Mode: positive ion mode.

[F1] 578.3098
578.309: 100 C34H44NO7+ precursor
107.049: 93 C7H7O+
560.300: 38 C34H42NO6+
542.290: 27 C34H40NO5+
147.117: 25 C11H15+
109.101: 19 C8H13+
171.117: 17 C13H15+
121.101: 17
95.085: 16 C7H11+
524.280: 16 C34H38NO4+
107.085: 15 C8H11+
119.085: 14 C9H11+
291.210: 14 C22H27+
507.252: 13 C34H35O4+
Which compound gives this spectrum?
The ion is best explained as C34H44NO7+. Observed at 5.4 min.

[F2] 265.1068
203.106: 100 C13H15O2+
265.107: 95 C14H17O5+ precursor
139.039: 92 C7H7O3+
168.078: 72 C9H12O3+•
247.096: 33 C14H15O4+
83.049: 22 C5H7O+
135.044: 10 C8H7O2+
191.106: 9 C12H15O2+
219.101: 9 C13H15O3+
204.110: 8
159.080: 6 C11H11O+
177.091: 6 C11H13O2+
188.083: 6
167.070: 6 C9H11O3+
Best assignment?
Ion formula C14H17O5+; adduct and structure open. Observed at 5.4 min.

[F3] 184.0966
184.096: 100 C9H14NO3+ precursor
139.075: 38 C8H11O2+
125.060: 31 C7H9O2+
167.070: 23 C9H11O3+
166.086: 10 C9H12NO2+
157.086: 6 C8H13O3+
123.044: 5 C7H7O2+
111.044: 5 C6H7O2+
165.091: 5
142.050: 5 C6H8NO3+
142.086: 5 C7H12NO2+
97.065: 4 C6H9O+
81.070: 4 C6H9+
121.101: 4
Identity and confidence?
Ion C9H14NO3+, likely [M+H]+ of C9H13NO3; structure open. Observed at 5.4 min.
Ranked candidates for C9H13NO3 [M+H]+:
  20% 3-Aipta, CC(=O)C1=C(O)C(C(C)C)NC1=O
  80% something else

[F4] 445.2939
427.282: 100 C27H39O4+
285.184: 98 C19H25O2+
445.296: 80 C27H41O5+ precursor
409.273: 75 C27H37O3+
107.049: 38 C7H7O+
267.174: 35 C19H23O+
390.070: 28
428.285: 24
85.065: 21 C5H9O+
391.263: 19 C27H35O2+
121.065: 17 C8H9O+
95.085: 16 C7H11+
313.216: 16 C21H29O2+
168.102: 15
Best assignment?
Ion formula C27H41O5+; adduct and structure open. Class: Steroids and steroid derivatives. Observed at 5.4 min.

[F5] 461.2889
283.169: 100 C19H23O2+
443.278: 100 C27H39O5+
461.291: 74 C27H41O6+ precursor
139.075: 60 C8H11O2+
107.049: 56 C7H7O+
425.267: 55 C27H37O4+
229.195: 50 C17H25+
119.085: 31 C9H11+
407.256: 31 C27H35O3+
255.174: 27 C18H23O+
107.085: 26 C8H11+
95.085: 26 C7H11+
335.236: 26 C24H31O+
287.201: 25 C19H27O2+
Annotation?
Ion formula C27H41O6+; adduct and structure open. Observed at 5.5 min.

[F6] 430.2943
214.107: 100 C10H16NO4+
412.285: 87 C26H38NO3+
133.065: 41
170.117: 31 C9H16NO2+
269.190: 29
182.117: 25 C10H16NO2+
411.289: 25
413.300: 24
271.205: 23
430.299: 22 C26H40NO4+ precursor
394.275: 19 C26H36NO2+
339.989: 16
253.195: 15
251.179: 15
Identity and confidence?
[M+H]+ of C26H39NO4; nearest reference CCC(C)c1c(O)c(C(=O)C2C3C(C)CC(C)CC3C=CC2C2(C)OC2C)c(O)n1C, or a close isomer. Observed at 5.5 min.

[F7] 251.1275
251.127: 100 C14H19O4+ precursor
139.039: 61 C7H7O3+
83.049: 33 C5H7O+
233.117: 23 C14H17O3+
83.013: 21 C4H3O2+
141.054: 19 C7H9O3+
219.101: 16 C13H15O3+
191.106: 15 C12H15O2+
145.101: 15 C11H13+
167.070: 15 C9H11O3+
205.122: 15 C13H17O2+
183.065: 13 C9H11O4+
173.096: 13 C12H13O+
111.080: 13 C7H11O+
Annotation?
Ion C14H19O4+, likely [M+H]+ of C14H18O4; structure open. Class: Pyrans. Observed at 5.5 min.
Ranked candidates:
  9% CC=C(C)C1OC1(C)c1cc(OC)c(C)c(=O)o1 as [M+H]+ (in silico)
  3% COc1cc(C(C)(O)C=C(C)C(C)O)oc(=O)c1C as [M+H-H2O]+
  88% something else

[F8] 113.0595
113.059: 100 C6H9O2+ precursor
69.033: 62 C4H5O+
96.081: 9
70.065: 4
79.054: 4
70.029: 4
69.070: 3 C5H9+
68.050: 3
67.054: 2
95.049: 2
96.008: 2
70.037: 2
97.065: 2
53.002: 2
Annotation?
Ion formula C6H9O2+; adduct and structure open. Observed at 5.5 min.
Ranked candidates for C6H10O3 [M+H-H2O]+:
  39% (Hydroxyethyl)methacrylate, C=C(C)C(=O)OCCO
  61% something else

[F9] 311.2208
275.200: 100 C18H27O2+
292.263: 76
293.211: 74 C18H29O3+
99.080: 57 C6H11O+
71.085: 56 C5H11+
83.085: 52 C6H11+
133.101: 51 C10H13+
163.111: 50 C11H15O+
81.070: 43 C6H9+
209.117: 41 C12H17O3+
159.117: 39 C12H15+
95.085: 39 C7H11+
175.096: 39 C8H15O4+
67.054: 38 C5H7+
What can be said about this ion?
Ion formula C18H31O4+; adduct and structure open. Observed at 5.5 min.

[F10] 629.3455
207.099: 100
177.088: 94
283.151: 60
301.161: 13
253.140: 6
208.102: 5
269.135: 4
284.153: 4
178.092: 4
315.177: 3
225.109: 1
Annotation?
Unknown. Observed at 5.5 min.

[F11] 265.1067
203.106: 100 C13H15O2+
265.107: 96 C14H17O5+ precursor
139.039: 89 C7H7O3+
168.078: 77 C9H12O3+•
247.096: 33 C14H15O4+
83.049: 22 C5H7O+
219.101: 10 C13H15O3+
135.044: 9 C8H7O2+
191.106: 9 C12H15O2+
204.110: 7
159.080: 6 C11H11O+
188.083: 6
177.091: 6 C11H13O2+
167.070: 6 C9H11O3+
What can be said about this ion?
Ion formula C14H17O5+; adduct and structure open. Observed at 5.6 min.

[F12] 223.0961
223.096: 100 C12H15O4+ precursor
181.086: 97 C10H13O3+
111.044: 38 C6H7O2+
205.086: 33 C12H13O3+
149.060: 18 C9H9O2+
183.101: 15
159.969: 14
145.065: 13 C10H9O+
147.044: 12 C9H7O2+
113.964: 10
149.023: 9 C8H5O3+
141.958: 8
135.044: 8 C8H7O2+
177.090: 8 C11H13O2+
What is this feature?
Ion formula C12H15O4+; adduct and structure open. Observed at 5.6 min.

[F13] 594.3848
194.117: 100 C11H16NO2+
594.385: 62 C30H52N5O7+ precursor
100.112: 49 C6H14N+
114.055: 44 C5H8NO2+
453.306: 42 C23H41N4O5+
481.301: 38 C24H41N4O6+
439.290: 36 C22H39N4O5+
368.254: 28 C19H34N3O4+
212.128: 26 C11H18NO3+
566.390: 25 C29H52N5O6+
157.097: 24 C7H13N2O2+
467.285: 18 C23H39N4O6+
58.065: 14 C3H8N+
199.144: 13 C10H19N2O2+
Which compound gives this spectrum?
Ion C30H52N5O7+, likely [M+H]+ of C30H51N5O7; structure open. Class: Peptidomimetics. Observed at 5.6 min.
Ranked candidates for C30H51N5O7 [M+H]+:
  10% Destruxin B, CCC(C)C1N=C(O)C2CCCN2C(=O)C(CC(C)C)OC(=O)CCN=C(O)C(C)N(C)C(=O)C(C(C)C)N(C)C1=O
  5% Bursaphelocide-B, CCC(C)C1N=C(O)C2CCCN2C(=O)C(C(C)CC)OC(=O)CCN=C(O)C(C)N(C)C(=O)C(C(C)C)N(C)C1=O
  85% something else

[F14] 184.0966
184.096: 100 C9H14NO3+ precursor
139.075: 41 C8H11O2+
125.059: 30 C7H9O2+
167.070: 24 C9H11O3+
166.085: 10 C9H12NO2+
142.077: 8
105.033: 6 C7H5O+
157.101: 6
157.086: 6 C8H13O3+
123.044: 5 C7H7O2+
111.044: 5 C6H7O2+
165.091: 5
97.065: 5 C6H9O+
81.070: 4 C6H9+
Best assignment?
Ion C9H14NO3+, likely [M+H]+ of C9H13NO3; structure open. Observed at 5.6 min.
Ranked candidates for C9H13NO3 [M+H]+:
  20% 3-Aipta, CC(=O)C1=C(O)C(C(C)C)NC1=O
  80% something else

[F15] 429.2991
251.179: 100 C19H23+
269.189: 73 C19H25O+
214.107: 66
429.300: 57 C27H41O4+ precursor
412.285: 55
393.278: 53 C27H37O2+
411.288: 50 C27H39O3+
85.065: 44 C5H9O+
287.200: 36 C19H27O2+
169.101: 26 C13H13+
113.059: 24 C6H9O2+
281.225: 20 C21H29+
394.278: 19
170.117: 18
Identity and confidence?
Ion formula C27H41O4+; adduct and structure open. Observed at 5.6 min.

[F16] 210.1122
154.050: 100 C7H8NO3+
112.039: 18 C5H6NO2+
135.080: 12 C9H11O+
168.065: 12 C8H10NO3+
210.111: 6 C11H16NO3+ precursor
150.055: 5 C8H8NO2+
155.053: 4
136.084: 2
95.085: 2
151.039: 2
153.091: 2
126.055: 2
107.085: 2
107.049: 2
What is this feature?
Ion formula C11H16NO3+; adduct and structure open. Observed at 5.6 min.

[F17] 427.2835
267.174: 100 C19H23O+
409.272: 37 C27H37O3+
85.065: 37 C5H9O+
427.283: 30 C27H39O4+ precursor
249.163: 28 C19H21+
285.184: 21 C19H25O2+
113.059: 21 C6H9O2+
391.262: 20 C27H35O2+
209.132: 18 C16H17+
143.085: 17 C11H11+
297.221: 15 C21H29O+
268.177: 12
67.054: 9 C5H7+
279.210: 9 C21H27+
Which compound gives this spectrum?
Ion formula C27H39O4+; adduct and structure open. Class: Steroids and steroid derivatives. Observed at 5.7 min.

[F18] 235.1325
235.132: 100 C14H19O3+ precursor
159.117: 41 C12H15+
175.111: 36 C12H15O+
189.127: 28 C13H17O+
157.101: 28 C12H13+
203.106: 27 C13H15O2+
185.096: 22 C13H13O+
191.143: 22 C13H19O+
147.116: 18 C11H15+
193.122: 16 C12H17O2+
176.119: 14 C12H16O+•
119.085: 13 C9H11+
207.138: 12 C13H19O2+
161.096: 12 C11H13O+
Annotation?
Ion formula C14H19O3+; adduct and structure open. Class: Pyrans. Observed at 5.7 min.

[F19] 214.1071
172.096: 100 C8H14NO3+
214.107: 22 C10H16NO4+ precursor
57.070: 11 C4H9+
85.065: 7 C5H9O+
86.096: 6 C5H12N+
173.100: 5
196.096: 5 C10H14NO3+
81.070: 3
140.034: 3
154.086: 3
129.091: 2
95.085: 2
102.018: 2
69.070: 2
Annotation?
Ion formula C10H16NO4+; adduct and structure open. Observed at 5.7 min.

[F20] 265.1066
265.107: 100 C14H17O5+ precursor
203.106: 96 C13H15O2+
139.039: 83 C7H7O3+
168.078: 79 C9H12O3+•
247.096: 31 C14H15O4+
83.049: 22 C5H7O+
135.044: 9 C8H7O2+
219.101: 8 C13H15O3+
191.106: 8 C12H15O2+
204.110: 7
167.070: 7 C9H11O3+
139.075: 6 C8H11O2+
188.083: 6
159.080: 6 C11H11O+
Which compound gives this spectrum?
Ion formula C14H17O5+; adduct and structure open. Observed at 5.7 min.

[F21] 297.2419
279.231: 100 C18H31O2+
81.070: 75 C6H9+
99.080: 72 C6H11O+
95.085: 71 C7H11+
71.086: 64 C5H11+
113.096: 48 C7H13O+
67.054: 46 C5H7+
257.114: 42
85.101: 37 C6H13+
147.117: 36 C11H15+
121.101: 34
109.101: 33 C8H13+
107.085: 33 C8H11+
93.070: 30 C7H9+
Best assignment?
Ion formula C18H33O3+; adduct and structure open. Observed at 5.7 min.

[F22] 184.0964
184.096: 100 C9H14NO3+ precursor
139.075: 39 C8H11O2+
125.060: 29 C7H9O2+
142.077: 28
167.070: 24 C9H11O3+
157.101: 18
166.086: 11 C9H12NO2+
157.086: 5 C8H13O3+
97.065: 5 C6H9O+
123.044: 5 C7H7O2+
111.044: 5 C6H7O2+
165.091: 4
129.070: 4
121.065: 4 C8H9O+
What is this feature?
Ion C9H14NO3+, likely [M+H]+ of C9H13NO3; structure open. Observed at 5.8 min.
Ranked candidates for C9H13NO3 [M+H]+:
  19% 3-Aipta, CC(=O)C1=C(O)C(C(C)C)NC1=O
  81% something else

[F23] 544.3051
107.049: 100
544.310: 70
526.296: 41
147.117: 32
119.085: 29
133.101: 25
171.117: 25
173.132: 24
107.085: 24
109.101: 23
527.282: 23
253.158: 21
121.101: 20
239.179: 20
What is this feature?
No annotation. Observed at 5.8 min.

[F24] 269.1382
269.138: 100 C14H21O5+ precursor
209.117: 42 C12H17O3+
225.112: 35 C12H17O4+
251.127: 28 C14H19O4+
207.101: 24 C12H15O3+
224.104: 21 C12H16O4+•
113.060: 17 C6H9O2+
181.086: 16 C10H13O3+
165.091: 15 C10H13O2+
139.075: 13 C8H11O2+
141.054: 12 C7H9O3+
192.078: 12 C11H12O3+•
147.080: 11 C10H11O+
111.080: 11 C7H11O+
What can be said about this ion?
Ion formula C14H21O5+; adduct and structure open. Observed at 5.9 min.

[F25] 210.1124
154.050: 100 C7H8NO3+
112.039: 18 C5H6NO2+
168.065: 12 C8H10NO3+
210.112: 6 C11H16NO3+ precursor
150.055: 4 C8H8NO2+
155.053: 4
95.085: 2
107.085: 2
149.132: 2
182.081: 2
81.070: 2
126.055: 2
151.039: 2
109.101: 2
What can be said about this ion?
Ion C11H16NO3+, likely [M+H]+ of C11H15NO3; structure open. Observed at 5.9 min.

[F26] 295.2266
277.216: 100 C18H29O2+
81.070: 56 C6H9+
295.227: 51 C18H31O3+ precursor
67.054: 42 C5H7+
83.085: 40 C6H11+
95.085: 39 C7H11+
93.070: 38 C7H9+
107.085: 35 C8H11+
133.065: 35 C9H9O+
99.080: 31 C6H11O+
71.086: 30 C5H11+
69.070: 30 C5H9+
151.111: 28 C10H15O+
109.101: 27 C8H13+
Identity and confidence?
Ion C18H31O3+, likely [M+H]+ of C18H30O3; structure open. Observed at 5.9 min.

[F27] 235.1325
235.132: 100 C14H19O3+ precursor
175.111: 17 C12H15O+
159.116: 15 C12H15+
157.101: 14 C12H13+
189.127: 11 C13H17O+
185.096: 11 C13H13O+
203.106: 10 C13H15O2+
139.039: 10 C7H7O3+
147.116: 9 C11H15+
119.085: 8 C9H11+
193.122: 7 C12H17O2+
191.143: 7 C13H19O+
142.077: 6 C11H10+•
176.119: 6 C12H16O+•
What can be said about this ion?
Ion formula C14H19O3+; adduct and structure open. Class: Pyrans. Observed at 5.9 min.

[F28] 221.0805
221.080: 100 C12H13O4+ precursor
111.044: 49 C6H7O2+
69.033: 29 C4H5O+
193.086: 10 C11H13O3+
161.132: 8
175.075: 6 C11H11O2+
191.070: 5 C11H11O3+
83.049: 5 C5H7O+
119.085: 4 C9H11+
177.054: 4 C10H9O3+
165.054: 4 C9H9O3+
133.101: 4 C10H13+
175.148: 4
161.096: 3
What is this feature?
Ion formula C12H13O4+; adduct and structure open. Possibly formed in the source. Observed at 5.9 min.

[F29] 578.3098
560.300: 100 C34H42NO6+
107.049: 98 C7H7O+
578.307: 63 C34H44NO7+ precursor
147.117: 41 C11H15+
119.085: 26 C9H11+
173.132: 26 C13H17+
561.299: 23
171.116: 23 C13H15+
227.179: 22 C17H23+
542.291: 21 C34H40NO5+
109.101: 19 C8H13+
546.283: 18 C33H40NO6+
107.085: 18 C8H11+
133.101: 17 C10H13+
Annotation?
Level 4: C34H44NO7+. Observed at 5.9 min.

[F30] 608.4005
194.117: 100 C11H16NO2+
453.306: 76 C23H41N4O5+
481.301: 76 C24H41N4O6+
114.055: 54 C5H8NO2+
608.401: 50 C31H54N5O7+ precursor
157.097: 40 C7H13N2O2+
100.112: 21 C6H14N+
58.065: 20 C3H8N+
271.165: 16 C13H23N2O4+
213.159: 15 C11H21N2O2+
175.107: 14 C7H15N2O3+
368.255: 14 C19H34N3O4+
340.222: 13 C17H30N3O4+
86.060: 13 C4H8NO+
What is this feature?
Ion formula C31H54N5O7+; adduct and structure open. Class: Peptidomimetics. Observed at 5.9 min.

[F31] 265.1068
265.107: 100 C14H17O5+ precursor
203.106: 99 C13H15O2+
139.039: 84 C7H7O3+
168.078: 77 C9H12O3+•
247.096: 31 C14H15O4+
83.049: 24 C5H7O+
191.106: 8 C12H15O2+
135.044: 8 C8H7O2+
219.101: 8 C13H15O3+
204.110: 7
167.070: 6 C9H11O3+
177.091: 6 C11H13O2+
139.075: 5 C8H11O2+
188.083: 5
Annotation?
Ion formula C14H17O5+; adduct and structure open. Observed at 5.9 min.

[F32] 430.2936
214.107: 100 C10H16NO4+
412.284: 76 C26H38NO3+
170.117: 29 C9H16NO2+
182.117: 26 C10H16NO2+
271.205: 21
413.291: 16
394.274: 15 C26H36NO2+
161.132: 15 C12H17+
430.296: 12 C26H40NO4+ precursor
411.288: 12
358.236: 11 C22H32NO3+
340.226: 11 C22H30NO2+
269.190: 10
253.194: 10
What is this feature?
Level 3: C26H39NO4 | [M+H]+ | CCC(C)c1c(O)c(C(=O)C2C3C(C)CC(C)CC3C=CC2C2(C)OC2C)c(O)n1C or isomer. Observed at 5.9 min.

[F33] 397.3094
253.195: 100 C19H25+
397.309: 46 C27H41O2+ precursor
147.117: 33 C11H15+
69.070: 24 C5H9+
109.101: 19 C8H13+
157.101: 18 C12H13+
161.132: 16 C12H17+
159.117: 16 C12H15+
81.070: 15 C6H9+
145.101: 15 C11H13+
119.085: 14 C9H11+
379.299: 13 C27H39O+
254.198: 11
229.195: 11 C17H25+
Annotation?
Ion formula C27H41O2+; adduct and structure open. Observed at 5.9 min.

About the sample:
Organism: Alternaria
Mass spectrometer: Q Exactive
Study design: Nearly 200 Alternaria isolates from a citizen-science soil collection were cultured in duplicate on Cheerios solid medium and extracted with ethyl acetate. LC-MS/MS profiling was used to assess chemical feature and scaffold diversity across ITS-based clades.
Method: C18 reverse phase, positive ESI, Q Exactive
Extract: ethyl acetate
Time: 3 weeks
Material: fungal culture extract
Data set: Chemical and Genetic Fungal Diversity
Accession: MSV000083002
